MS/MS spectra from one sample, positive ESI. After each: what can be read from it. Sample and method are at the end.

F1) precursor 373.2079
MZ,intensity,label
86.096,100,C5H12N+
157.133,33,C8H17N2O+
189.123,8,C8H17N2O3+
129.102,7,C6H13N2O+
150.942,6,
114.055,5,C5H8NO2+
99.920,5,
Call: Likely formula C16H28N4O6 ([M+H]+, ion C16H29N4O6+). Confidence 0.99. RT 7.6 min.

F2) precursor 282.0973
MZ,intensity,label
121.064,100,C8H9O+
93.069,41,C7H9+
107.049,40,C7H7O+
149.059,30,C9H9O2+
88.039,28,C3H6NO2+
193.032,13,
91.054,7,C7H7+
103.054,5,C8H7+
95.049,5,C6H7O+
218.081,5,
158.002,4,
190.086,4,C11H12NO2+
141.955,4,
82.972,4,
Call: Likely formula C13H15NO6 ([M+H]+, ion C13H16NO6+). Class: Carboxylic acids and derivatives. Confidence 0.98. RT 8.4 min.

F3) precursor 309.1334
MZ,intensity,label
85.028,100,C4H5O2+
139.075,12,C8H11O2+
129.054,12,C6H9O3+
99.044,9,C5H7O2+
97.028,8,C5H5O2+
83.049,7,C5H7O+
127.038,6,C6H7O3+
177.054,6,C10H9O3+
81.033,5,C5H5O+
151.040,4,
145.029,4,C9H5O2+
146.967,4,
244.793,4,
111.043,4,
147.043,4,
183.063,4,
87.044,4,
123.917,4,
Call: The ion is C16H21O6+. Confidence 0.97. RT 8.2 min.

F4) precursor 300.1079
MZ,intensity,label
121.064,100,C8H9O+
149.059,55,C9H9O2+
93.069,46,C7H9+
107.049,46,C7H7O+
88.039,32,C3H6NO2+
218.081,14,C12H12NO3+
176.070,11,C10H10NO2+
134.044,8,C4H8NO4+
193.032,8,
190.086,7,C11H12NO2+
95.085,6,C7H11+
81.070,5,C6H9+
116.034,5,C4H6NO3+
148.075,5,C9H10NO+
91.054,4,C7H7+
150.092,4,
Call: The ion is C13H18NO7+. Class: Carboxylic acids and derivatives. Confidence 0.99. RT 8.4 min.

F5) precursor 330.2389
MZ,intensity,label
171.149,100,C9H19N2O+
86.096,14,C5H12N+
132.101,9,C6H14NO2+
231.170,8,C11H23N2O3+
315.086,7,
131.089,4,
111.930,4,
Call: Likely formula C16H31N3O4 ([M+H]+, ion C16H32N3O4+). Confidence 0.95. RT 8.3 min.
Structure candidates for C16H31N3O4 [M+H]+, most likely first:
Val-Val-Ile, CCC(C)C(NC(=O)C(NC(=O)C(N)C(C)C)C(C)C)C(=O)O, p=25%
Val-Val-Leu, CC(C)CC(NC(=O)C(NC(=O)C(N)C(C)C)C(C)C)C(=O)O, p=16%
other, p=59%

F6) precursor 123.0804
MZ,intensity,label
123.080,100,C8H11O+ (precursor)
95.049,62,C6H7O+
105.044,12,
95.085,7,C7H11+
105.069,6,C8H9+
84.928,4,
Call: Likely formula C8H10O ([M+H]+, ion C8H11O+). Confidence 0.86. RT 7.4 min.
Structure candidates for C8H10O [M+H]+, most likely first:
4-Ethylphenol, CCc1ccc(O)cc1, p=33%
Ethyl phenyl ether, CCOc1ccccc1, p=4%
tricyclo[3.1.1.03,6]heptane-6-carbaldehyde, O=CC12C3CC1CC2C3, p=4%
other, p=59%

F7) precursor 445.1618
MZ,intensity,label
445.161,100,C17H30N2NaO8S+ (precursor)
383.161,85,C16H28N2NaO5S+
157.133,69,C8H17N2O+
301.119,63,
86.096,63,C5H12N+
343.130,42,C15H23N2O5S+
185.128,31,C9H17N2O2+
148.060,23,C5H10NO4+
385.139,23,C15H26N2NaO6S+
261.144,22,C11H21N2O5+
427.150,18,C17H28N2NaO7S+
315.100,13,C13H19N2O5S+
253.097,10,C10H18N2NaO2S+
283.110,10,C13H19N2O3S+
102.128,7,C6H16N+
173.976,7,
309.086,6,C12H18N2NaO4S+
401.180,6,
281.097,6,
126.105,6,
117.056,6,
Call: Likely formula C17H30N2O8S ([M+Na]+, ion C17H30N2NaO8S+). Another ion of the same compound would help confirm this. Confidence 0.91. RT 7.6 min.

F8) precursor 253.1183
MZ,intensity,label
163.112,100,C11H15O+
145.101,53,C11H13+
136.076,24,C8H10NO+
187.112,19,
131.085,17,C10H11+
173.133,16,
171.117,16,
159.117,15,
105.070,15,C8H9+
143.085,12,C11H11+
157.101,12,
119.085,11,C9H11+
205.122,11,
165.055,10,C9H9O3+
147.117,9,C11H15+
156.093,7,
133.065,7,C9H9O+
171.044,6,C11H7O2+
123.044,6,C7H7O2+
91.054,6,C7H7+
197.133,6,
117.070,6,C9H9+
119.049,5,C8H7O+
129.070,5,C10H9+
199.111,5,
149.060,5,C9H9O2+
169.101,4,
133.102,4,C10H13+
Call: Likely formula C12H16N2O4 ([M+H]+, ion C12H17N2O4+). Confidence 0.97. RT 7.8 min.
Structure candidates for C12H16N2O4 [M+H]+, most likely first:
CC(N)C(=O)NC(Cc1ccc(O)cc1)C(=O)O, p=15%
other, p=85%

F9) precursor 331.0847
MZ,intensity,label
181.049,100,C9H9O4+
199.042,99,C9H11O3S+
241.053,76,C11H13O4S+
185.026,75,C8H9O3S+
209.081,34,C11H13O4+
184.018,26,C8H8O3S+•
103.021,23,C4H7OS+
177.054,20,C10H9O3+
123.044,14,C7H7O2+
149.026,12,C5H9O3S+
155.070,12,C8H11O3+
105.000,10,C3H5O2S+
239.073,10,C12H15O3S+
85.010,9,C4H5S+
89.005,8,C3H5OS+
153.055,7,C8H9O3+
140.046,7,
149.059,7,C9H9O2+
205.085,6,C12H13O3+
95.049,6,C6H7O+
207.047,6,C11H11O2S+
179.070,5,C10H11O3+
131.015,5,C5H7O2S+
86.990,5,C3H3OS+
120.995,5,C3H5O3S+
173.060,5,
139.038,4,C7H7O3+
145.065,4,
Call: Likely formula C14H18O7S ([M+H]+, ion C14H19O7S+). Class: Organooxygen compounds. Confidence 0.97. RT 8.6 min.
Structure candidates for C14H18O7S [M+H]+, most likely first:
COc1cc(C(=O)CCSCC(O)C(=O)O)cc(OC)c1O (in silico), p=15%
other, p=85%

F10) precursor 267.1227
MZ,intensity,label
177.091,100,C11H13O2+
203.106,47,C13H15O2+
249.112,42,C14H17O4+
239.070,24,
231.101,20,C14H15O3+
147.044,18,C9H7O2+
149.096,17,C10H13O+
175.111,16,C12H15O+
131.085,14,C10H11+
185.096,11,C13H13O+
159.079,10,C11H11O+
119.049,10,C8H7O+
161.096,9,C11H13O+
157.100,9,C12H13+
91.054,7,C7H7+
234.088,7,
183.081,7,
219.100,6,
162.068,6,
163.075,6,C10H11O2+
Call: Likely formula C14H18O5 ([M+H]+, ion C14H19O5+). Confidence 0.87. RT 8.0 min.

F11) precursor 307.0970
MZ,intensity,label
307.096,100,C19H15O4+ (precursor)
292.073,47,C18H12O4+•
279.101,23,C18H15O3+
279.065,22,C17H11O4+
263.070,18,C17H11O3+
289.085,18,C19H13O3+
265.086,9,
278.057,6,C17H10O4+•
267.065,5,C16H11O4+
121.028,5,C7H5O2+
264.078,4,
251.070,3,C16H11O3+
291.065,3,C18H11O4+
236.083,3,
292.035,2,
251.105,2,C17H15O2+
250.063,2,
Call: The ion is C19H15O4+. Confidence 1.00. RT 8.8 min.

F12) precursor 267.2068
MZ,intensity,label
194.117,100,C11H16NO2+
123.116,70,C9H15+
267.206,16,C15H27N2O2+ (precursor)
239.070,12,
81.069,11,C6H9+
166.122,7,C10H16NO+
128.963,7,
128.070,6,C6H10NO2+
188.218,6,
Call: The ion is C15H27N2O2+. Confidence 0.99. RT 8.1 min.

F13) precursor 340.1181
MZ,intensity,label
323.091,100,C19H15O5+
175.039,65,C10H7O3+
207.065,37,C11H11O4+
147.044,25,C9H7O2+
322.107,22,C19H16NO4+
119.049,16,C8H7O+
340.118,12,C19H18NO5+ (precursor)
297.076,11,C17H13O5+
311.091,9,C18H15O5+
295.096,9,C18H15O4+
283.060,8,C16H11O5+
271.060,7,C15H11O5+
308.067,5,
305.081,5,C19H13O4+
295.060,5,C17H11O5+
91.054,4,
Call: Likely formula C19H17NO5 ([M+H]+, ion C19H18NO5+). Confidence 0.97. RT 8.3 min.

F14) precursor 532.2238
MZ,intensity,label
145.085,100,C7H13O3+
131.070,10,C6H11O3+
127.075,9,C7H11O2+
191.090,6,C8H15O5+
127.039,5,C6H7O3+
89.072,3,
Call: Likely formula C20H34O15 ([M+NH4]+, ion C20H38NO15+). Confidence 0.97. RT 7.5 min.

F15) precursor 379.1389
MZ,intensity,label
181.049,100,C9H9O4+
207.065,97,C11H11O4+
179.070,42,C10H11O3+
167.070,14,C9H11O3+
301.107,11,
241.086,8,C15H13O3+
273.113,8,
181.087,7,
213.091,6,
318.111,4,
Call: Likely formula C19H22O8 ([M+H]+, ion C19H23O8+). Confidence 0.95. RT 7.8 min.
Structure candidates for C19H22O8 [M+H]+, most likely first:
COc1cc(C(=O)C(CO)c2cc(OC)c(O)c(OC)c2)cc(OC)c1O, p=18%
COc1cc(C(=O)C(CO)Oc2c(OC)cccc2OC)cc(OC)c1O, p=7%
other, p=75%

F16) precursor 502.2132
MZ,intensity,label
145.085,100,C7H13O3+
131.070,17,C6H11O3+
115.039,12,C5H7O3+
127.075,12,C7H11O2+
133.049,10,C5H9O4+
87.044,9,C4H7O2+
97.028,9,C5H5O2+
92.101,5,
95.941,5,
142.961,5,
122.869,5,
Call: Likely formula C19H32O14 ([M+NH4]+, ion C19H36NO14+). Confidence 0.97. RT 7.5 min.

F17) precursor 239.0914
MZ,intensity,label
133.064,100,C9H9O+
149.059,85,C9H9O2+
121.028,19,C7H5O2+
179.033,16,C9H7O4+
107.049,14,C7H7O+
137.059,9,C8H9O2+
131.049,8,C9H7O+
105.070,8,C8H9+
161.096,6,C11H13O+
173.126,5,
Call: Likely formula C12H14O5 ([M+H]+, ion C12H15O5+). Confidence 0.91. RT 7.5 min.

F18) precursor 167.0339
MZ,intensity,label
139.039,100,C7H7O3+
149.023,69,C8H5O3+
111.043,60,C6H7O2+
121.028,55,C7H5O2+
121.064,21,
167.033,17,C8H7O4+ (precursor)
95.049,13,C6H7O+
91.054,9,
93.069,9,
134.906,5,
Call: The ion is C8H7O4+. Confidence 1.00. RT 7.6 min.

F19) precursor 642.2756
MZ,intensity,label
181.086,100,C10H13O3+
209.081,94,C11H13O4+
149.059,50,C9H9O2+
193.086,13,C11H13O3+
177.054,11,C10H9O3+
121.028,9,C7H5O2+
121.064,8,C8H9O+
191.071,7,
219.066,7,
85.028,7,C4H5O2+
145.049,5,C6H9O4+
214.910,4,
210.088,3,
265.071,3,
141.030,3,
Call: Likely formula C30H40O14 ([M+NH4]+, ion C30H44NO14+). Confidence 0.97. RT 7.7 min.

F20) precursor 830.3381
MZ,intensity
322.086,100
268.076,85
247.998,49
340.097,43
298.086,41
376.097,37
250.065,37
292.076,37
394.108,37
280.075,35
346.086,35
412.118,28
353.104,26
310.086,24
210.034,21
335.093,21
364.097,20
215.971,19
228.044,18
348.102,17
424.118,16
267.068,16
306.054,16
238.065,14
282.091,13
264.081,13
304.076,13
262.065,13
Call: Unknown. RT 8.7 min.

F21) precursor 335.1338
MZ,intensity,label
159.101,100,C8H15O3+
85.064,95,C5H9O+
141.018,72,C6H5O4+
85.028,59,C4H5O2+
113.023,43,C5H5O3+
131.033,34,C5H7O4+
243.029,29,
215.033,28,
261.039,28,
103.075,23,C5H11O2+
101.023,17,C4H5O3+
97.028,15,C5H5O2+
103.038,13,C4H7O3+
95.013,12,C5H3O2+
99.007,9,C4H3O3+
187.039,9,C11H7O3+
205.049,8,C11H9O4+
159.029,7,C6H7O5+
161.059,6,C10H9O2+
128.896,5,
Call: The ion is C14H23O9+. Confidence 0.98. RT 8.3 min.

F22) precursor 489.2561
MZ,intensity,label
201.123,100,C9H17N2O3+
86.096,53,C5H12N+
148.060,16,C5H10NO4+
229.118,14,C10H17N2O4+
261.142,13,
320.246,6,
282.793,5,
Call: Likely formula C21H36N4O9 ([M+H]+, ion C21H37N4O9+). Class: Polypeptides. Confidence 0.99. RT 7.4 min.

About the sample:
Instrument: Orbitrap Fusion
Study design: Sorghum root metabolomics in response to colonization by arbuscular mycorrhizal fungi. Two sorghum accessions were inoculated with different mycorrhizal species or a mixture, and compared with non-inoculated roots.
Run type: pooled QC
Method: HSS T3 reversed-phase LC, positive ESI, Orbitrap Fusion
Dataset: Sorghum Root Metabolomics
Tags: Sorghum, root, plant
